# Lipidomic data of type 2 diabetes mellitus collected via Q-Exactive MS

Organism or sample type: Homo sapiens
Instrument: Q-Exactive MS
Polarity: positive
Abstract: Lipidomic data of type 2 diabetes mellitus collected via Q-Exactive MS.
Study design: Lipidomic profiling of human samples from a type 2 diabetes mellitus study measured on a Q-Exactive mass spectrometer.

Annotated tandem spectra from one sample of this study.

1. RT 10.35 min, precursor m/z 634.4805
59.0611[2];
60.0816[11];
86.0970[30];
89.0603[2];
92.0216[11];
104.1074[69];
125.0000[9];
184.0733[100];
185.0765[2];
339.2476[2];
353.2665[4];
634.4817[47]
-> Likely formula C34H68NO7P ([M+H]+, ion C34H69NO7P+). Likely class: Glycerophospholipids.
Annotated peaks: 60.0816 C3H10N+; 86.0970 C5H12N+; 104.1074 C5H14NO+; 125.0000 C2H6O4P+; 184.0733 C5H15NO4P+; 634.4817 C34H69NO7P+ (precursor)

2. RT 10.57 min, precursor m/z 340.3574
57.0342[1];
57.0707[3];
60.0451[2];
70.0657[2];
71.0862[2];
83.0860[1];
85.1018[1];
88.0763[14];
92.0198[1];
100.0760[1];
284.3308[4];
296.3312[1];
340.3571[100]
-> Likely formula C22H45NO ([M+H]+, ion C22H46NO+).
Annotated peaks: 57.0342 C3H5O+; 57.0707 C4H9+; 60.0451 C2H6NO+; 70.0657 C4H8N+; 71.0862 C5H11+; 83.0860 C6H11+; 85.1018 C6H13+; 88.0763 C4H10NO+; 296.3312 C20H42N+ (C2H4O lost); 340.3571 C22H46NO+ (precursor)

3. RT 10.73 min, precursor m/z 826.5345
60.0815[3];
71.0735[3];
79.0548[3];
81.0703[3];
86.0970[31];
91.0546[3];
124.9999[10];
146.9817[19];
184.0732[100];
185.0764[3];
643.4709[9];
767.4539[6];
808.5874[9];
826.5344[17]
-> Ion formula C46H78NNaO8P+; adduct and structure open. This ion alone may not settle the call.
Annotated peaks: 86.0970 C5H12N+; 146.9817 C2H5NaO4P+; 826.5344 C46H78NNaO8P+ (precursor)

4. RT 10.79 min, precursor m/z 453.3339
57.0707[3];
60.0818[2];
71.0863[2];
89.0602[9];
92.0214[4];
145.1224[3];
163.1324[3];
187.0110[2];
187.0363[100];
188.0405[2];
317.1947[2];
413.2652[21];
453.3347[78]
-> Ion formula C28H46NaO3+; adduct and structure open. This ion alone may not settle the call.
Annotated peaks: 187.0363 C9H8NaO3+; 453.3347 C28H46NaO3+ (precursor)

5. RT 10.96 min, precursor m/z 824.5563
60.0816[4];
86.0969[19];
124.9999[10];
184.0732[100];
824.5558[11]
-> No confident match or formula.

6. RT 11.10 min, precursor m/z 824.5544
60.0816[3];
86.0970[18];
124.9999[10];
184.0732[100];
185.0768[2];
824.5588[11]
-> Unknown.

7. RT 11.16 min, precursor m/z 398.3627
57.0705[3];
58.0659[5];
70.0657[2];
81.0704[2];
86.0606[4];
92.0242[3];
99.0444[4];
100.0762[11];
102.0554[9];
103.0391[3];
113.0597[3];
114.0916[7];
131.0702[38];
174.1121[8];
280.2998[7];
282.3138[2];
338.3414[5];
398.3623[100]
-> Formula C24H47NO3 ([M+H]+), rings plus double bonds: 2. No structure assigned.
Annotated peaks: 57.0705 C4H9+; 58.0659 C3H8N+; 70.0657 C4H8N+; 81.0704 C6H9+; 86.0606 C4H8NO+; 99.0444 C5H7O2+; 100.0762 C5H10NO+; 102.0554 C4H8NO2+; 103.0391 C4H7O3+; 113.0597 C6H9O2+; 114.0916 C6H12NO+; 131.0702 C6H11O3+; 174.1121 C8H16NO3+; 280.2998 C19H38N+; 398.3623 C24H48NO3+ (precursor)

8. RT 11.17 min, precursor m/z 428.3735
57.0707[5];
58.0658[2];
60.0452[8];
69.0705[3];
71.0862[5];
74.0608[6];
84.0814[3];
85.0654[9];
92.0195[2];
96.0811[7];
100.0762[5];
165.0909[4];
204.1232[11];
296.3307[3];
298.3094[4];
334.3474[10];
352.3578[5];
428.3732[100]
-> Ion formula C25H50NO4+; adduct and structure open.
Annotated peaks: 57.0707 C4H9+; 58.0658 C3H8N+; 60.0452 C2H6NO+; 69.0705 C5H9+; 71.0862 C5H11+; 74.0608 C3H8NO+; 84.0814 C5H10N+; 85.0654 C5H9O+; 96.0811 C6H10N+; 100.0762 C5H10NO+; 165.0909 C10H13O2+; 204.1232 C9H18NO4+; 334.3474 C23H44N+ (C2H6O4 lost); 352.3578 C23H46NO+ (C2H4O3 lost); 428.3732 C25H50NO4+ (precursor)

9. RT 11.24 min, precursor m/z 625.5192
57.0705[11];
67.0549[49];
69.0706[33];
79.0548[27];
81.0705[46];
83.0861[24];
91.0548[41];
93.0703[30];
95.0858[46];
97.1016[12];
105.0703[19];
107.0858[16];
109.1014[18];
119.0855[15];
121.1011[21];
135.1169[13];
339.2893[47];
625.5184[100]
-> Likely formula C41H70O5 ([M+H-H2O]+, ion C41H69O4+).
Annotated peaks: 57.0705 C4H9+; 67.0549 C5H7+; 69.0706 C5H9+; 79.0548 C6H7+; 81.0705 C6H9+; 83.0861 C6H11+; 91.0548 C7H7+; 93.0703 C7H9+; 95.0858 C7H11+; 97.1016 C7H13+; 105.0703 C8H9+; 107.0858 C8H11+; 109.1014 C8H13+; 119.0855 C9H11+; 121.1011 C9H13+; 135.1169 C10H15+; 339.2893 C21H39O3+; 625.5184 C41H69O4+ (precursor)

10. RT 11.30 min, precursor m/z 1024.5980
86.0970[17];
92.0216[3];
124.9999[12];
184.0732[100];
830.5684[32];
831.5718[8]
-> No annotation.

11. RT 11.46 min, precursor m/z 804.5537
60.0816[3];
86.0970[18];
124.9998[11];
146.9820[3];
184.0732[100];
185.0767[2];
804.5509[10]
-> Likely formula C46H78NO8P ([M+H]+, ion C46H79NO8P+).
Annotated peaks: 86.0970 C5H12N+; 124.9998 C2H6O4P+; 184.0732 C5H15NO4P+; 804.5509 C46H79NO8P+ (precursor)

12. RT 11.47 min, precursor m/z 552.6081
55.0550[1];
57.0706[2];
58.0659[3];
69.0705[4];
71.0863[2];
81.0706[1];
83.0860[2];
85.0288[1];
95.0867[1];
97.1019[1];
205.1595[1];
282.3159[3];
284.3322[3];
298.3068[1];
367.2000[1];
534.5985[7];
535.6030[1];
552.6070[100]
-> Likely formula C37H77NO ([M+H]+, ion C37H78NO+).
Annotated peaks: 55.0550 C4H7+; 57.0706 C4H9+; 58.0659 C3H8N+; 69.0705 C5H9+; 71.0863 C5H11+; 81.0706 C6H9+; 83.0860 C6H11+; 95.0867 C7H11+; 97.1019 C7H13+; 282.3159 C19H40N+; 284.3322 C19H42N+; 534.5985 C37H76N+ (H2O lost); 552.6070 C37H78NO+ (precursor)
Possible structures for C37H77NO [M+H]+ (probability): CCCCCCCCCCCCCCCCCCN(C)CC(O)CCCCCCCCCCCCCCCC (in silico) 0.12; something else 0.88

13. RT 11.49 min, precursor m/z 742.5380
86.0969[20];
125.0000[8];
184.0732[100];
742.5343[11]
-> Ion formula C41H77NO8P+; adduct and structure open. Likely class: Glycerophospholipids.
Annotated peaks: 86.0969 C5H12N+; 125.0000 C2H6O4P+; 184.0732 C5H15NO4P+; 742.5343 C41H77NO8P+ (precursor)

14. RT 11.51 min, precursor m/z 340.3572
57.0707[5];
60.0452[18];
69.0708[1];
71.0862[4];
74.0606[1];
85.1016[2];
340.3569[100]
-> Likely formula C22H45NO ([M+H]+, ion C22H46NO+).
Annotated peaks: 57.0707 C4H9+; 60.0452 C2H6NO+; 69.0708 C5H9+; 71.0862 C5H11+; 85.1016 C6H13+; 340.3569 C22H46NO+ (precursor)
Possible structures for C22H45NO [M+H]+ (probability): N-icosylacetamide, CCCCCCCCCCCCCCCCCCCCNC(C)=O 0.47; something else 0.53

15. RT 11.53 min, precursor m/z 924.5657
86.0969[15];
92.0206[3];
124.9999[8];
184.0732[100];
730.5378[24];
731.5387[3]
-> Not annotated.

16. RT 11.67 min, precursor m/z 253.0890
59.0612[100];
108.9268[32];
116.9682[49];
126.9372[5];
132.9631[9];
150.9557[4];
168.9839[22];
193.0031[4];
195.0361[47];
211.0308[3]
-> Unassigned.

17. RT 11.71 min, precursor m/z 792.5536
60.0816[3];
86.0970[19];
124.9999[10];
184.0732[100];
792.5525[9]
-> Ion formula C45H79NO8P+; adduct and structure open.
Annotated peaks: 86.0970 C5H12N+; 124.9999 C2H6O4P+; 184.0732 C5H15NO4P+; 792.5525 C45H79NO8P+ (precursor)

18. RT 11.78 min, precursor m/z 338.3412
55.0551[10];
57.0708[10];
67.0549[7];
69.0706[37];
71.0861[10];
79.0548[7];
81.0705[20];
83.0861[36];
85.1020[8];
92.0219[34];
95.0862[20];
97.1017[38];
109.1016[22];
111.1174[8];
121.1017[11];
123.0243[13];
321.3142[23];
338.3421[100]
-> Ion formula C22H44NO+; adduct and structure open.
Annotated peaks: 55.0551 C4H7+; 57.0708 C4H9+; 67.0549 C5H7+; 69.0706 C5H9+; 71.0861 C5H11+; 79.0548 C6H7+; 81.0705 C6H9+; 83.0861 C6H11+; 85.1020 C6H13+; 95.0862 C7H11+; 97.1017 C7H13+; 109.1016 C8H13+; 111.1174 C8H15+; 121.1017 C9H13+; 338.3421 C22H44NO+ (precursor)

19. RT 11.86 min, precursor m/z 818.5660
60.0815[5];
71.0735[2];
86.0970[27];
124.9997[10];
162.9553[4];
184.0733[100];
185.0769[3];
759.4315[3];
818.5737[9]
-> Ion formula C47H81NO8P+; adduct and structure open.
Annotated peaks: 60.0815 C3H10N+; 86.0970 C5H12N+; 124.9997 C2H6O4P+; 184.0733 C5H15NO4P+; 818.5737 C47H81NO8P+ (precursor)

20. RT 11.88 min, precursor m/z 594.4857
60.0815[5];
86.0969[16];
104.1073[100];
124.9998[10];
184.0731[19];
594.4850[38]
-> Ion formula C32H69NO6P+; adduct and structure open.
Annotated peaks: 60.0815 C3H10N+; 86.0969 C5H12N+; 104.1073 C5H14NO+; 124.9998 C2H6O4P+; 184.0731 C5H15NO4P+; 594.4850 C32H69NO6P+ (precursor)

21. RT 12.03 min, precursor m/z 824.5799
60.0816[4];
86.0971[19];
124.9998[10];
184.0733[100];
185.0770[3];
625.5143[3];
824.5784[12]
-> [M+H]+ of PC 38:5;O, C46H82NO9P.
Annotated peaks: 86.0971 C5H12N+; 124.9998 C2H6O4P+; 184.0733 C5H15NO4P+; 824.5784 C46H83NO9P+ (precursor)

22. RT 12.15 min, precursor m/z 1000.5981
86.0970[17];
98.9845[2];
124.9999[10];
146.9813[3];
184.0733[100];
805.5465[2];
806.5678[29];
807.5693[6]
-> Unassigned.

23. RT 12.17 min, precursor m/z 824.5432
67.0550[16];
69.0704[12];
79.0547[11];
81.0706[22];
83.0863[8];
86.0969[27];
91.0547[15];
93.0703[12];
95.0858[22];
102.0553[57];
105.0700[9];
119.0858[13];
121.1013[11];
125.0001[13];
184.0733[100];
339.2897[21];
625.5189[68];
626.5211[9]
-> Likely formula C45H78NO10P ([M+H]+, ion C45H79NO10P+). Likely class: Glycerophospholipids.
Annotated peaks: 67.0550 C5H7+; 69.0704 C5H9+; 79.0547 C6H7+; 81.0706 C6H9+; 83.0863 C6H11+; 86.0969 C5H12N+; 91.0547 C7H7+; 93.0703 C7H9+; 95.0858 C7H11+; 102.0553 C4H8NO2+; 105.0700 C8H9+; 119.0858 C9H11+; 121.1013 C9H13+; 125.0001 C2H6O4P+; 184.0733 C5H15NO4P+; 339.2897 C21H39O3+
Possible structures for C45H78NO10P [M+H]+ (probability): CCCCCC=CCC=CCC=CCC=CCCCC(=O)OCC(COP(=O)(O)OCCNCC(=O)O)OC(=O)CCCCCCCC=CCCCCCCCC 0.12; CCCCCC=CCC=CCC=CCC=CCCCC(=O)OC(COC(=O)CCCCCCCC=CCCCCCCCC)COP(=O)(O)OCCNCC(=O)O (in silico) 0.09; something else 0.79

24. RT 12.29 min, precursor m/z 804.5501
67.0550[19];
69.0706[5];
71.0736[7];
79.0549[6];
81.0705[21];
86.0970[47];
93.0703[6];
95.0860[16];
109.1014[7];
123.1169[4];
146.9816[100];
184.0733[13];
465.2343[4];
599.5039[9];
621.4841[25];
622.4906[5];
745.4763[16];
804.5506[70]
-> Likely formula C44H80NO8P ([M+Na]+, ion C44H80NNaO8P+). Likely class: Glycerophospholipids.
Annotated peaks: 67.0550 C5H7+; 69.0706 C5H9+; 79.0549 C6H7+; 81.0705 C6H9+; 86.0970 C5H12N+; 93.0703 C7H9+; 95.0860 C7H11+; 109.1014 C8H13+; 123.1169 C9H15+; 146.9816 C2H5NaO4P+; 804.5506 C44H80NNaO8P+ (precursor)

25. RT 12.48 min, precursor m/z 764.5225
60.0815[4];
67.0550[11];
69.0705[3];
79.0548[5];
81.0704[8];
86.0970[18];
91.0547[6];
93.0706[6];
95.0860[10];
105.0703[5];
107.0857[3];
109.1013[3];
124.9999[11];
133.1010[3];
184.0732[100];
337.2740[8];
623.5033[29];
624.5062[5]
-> Ion formula C43H75NO8P+; adduct and structure open. Likely class: Glycerophospholipids.
Annotated peaks: 60.0815 C3H10N+; 67.0550 C5H7+; 79.0548 C6H7+; 81.0704 C6H9+; 86.0970 C5H12N+; 91.0547 C7H7+; 93.0706 C7H9+; 95.0860 C7H11+; 105.0703 C8H9+; 124.9999 C2H6O4P+; 184.0732 C5H15NO4P+; 337.2740 C21H37O3+

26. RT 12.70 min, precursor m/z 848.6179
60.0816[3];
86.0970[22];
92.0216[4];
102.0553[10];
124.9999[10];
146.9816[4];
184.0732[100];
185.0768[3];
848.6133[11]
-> Likely formula C49H86NO8P ([M+H]+, ion C49H87NO8P+).
Annotated peaks: 86.0970 C5H12N+; 102.0553 C4H8NO2+; 124.9999 C2H6O4P+; 184.0732 C5H15NO4P+; 848.6133 C49H87NO8P+ (precursor)

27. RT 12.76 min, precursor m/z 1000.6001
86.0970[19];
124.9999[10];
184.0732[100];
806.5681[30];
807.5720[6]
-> Not annotated.

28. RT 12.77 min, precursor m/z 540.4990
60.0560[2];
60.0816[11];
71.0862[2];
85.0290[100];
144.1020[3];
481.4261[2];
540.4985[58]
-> Fragments are those of a acylcarnitine. Mass fits CAR 26:0, C33H65NO4, as [M+H]+.
Annotated peaks: 60.0816 C3H10N+; 85.0290 C4H5O2+; 540.4985 C33H66NO4+ (precursor)

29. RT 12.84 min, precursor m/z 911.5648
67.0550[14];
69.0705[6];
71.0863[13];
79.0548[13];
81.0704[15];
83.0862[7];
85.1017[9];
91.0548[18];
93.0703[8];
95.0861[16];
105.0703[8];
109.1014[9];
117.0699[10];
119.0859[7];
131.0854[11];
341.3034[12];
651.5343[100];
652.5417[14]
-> [M+H]+ of PI 40:6, C49H83O13P.
Annotated peaks: 67.0550 C5H7+; 69.0705 C5H9+; 71.0863 C5H11+; 79.0548 C6H7+; 81.0704 C6H9+; 83.0862 C6H11+; 85.1017 C6H13+; 91.0548 C7H7+; 93.0703 C7H9+; 95.0861 C7H11+; 105.0703 C8H9+; 109.1014 C8H13+; 117.0699 C9H9+; 119.0859 C9H11+; 131.0854 C10H11+; 651.5343 C36H76O7P+
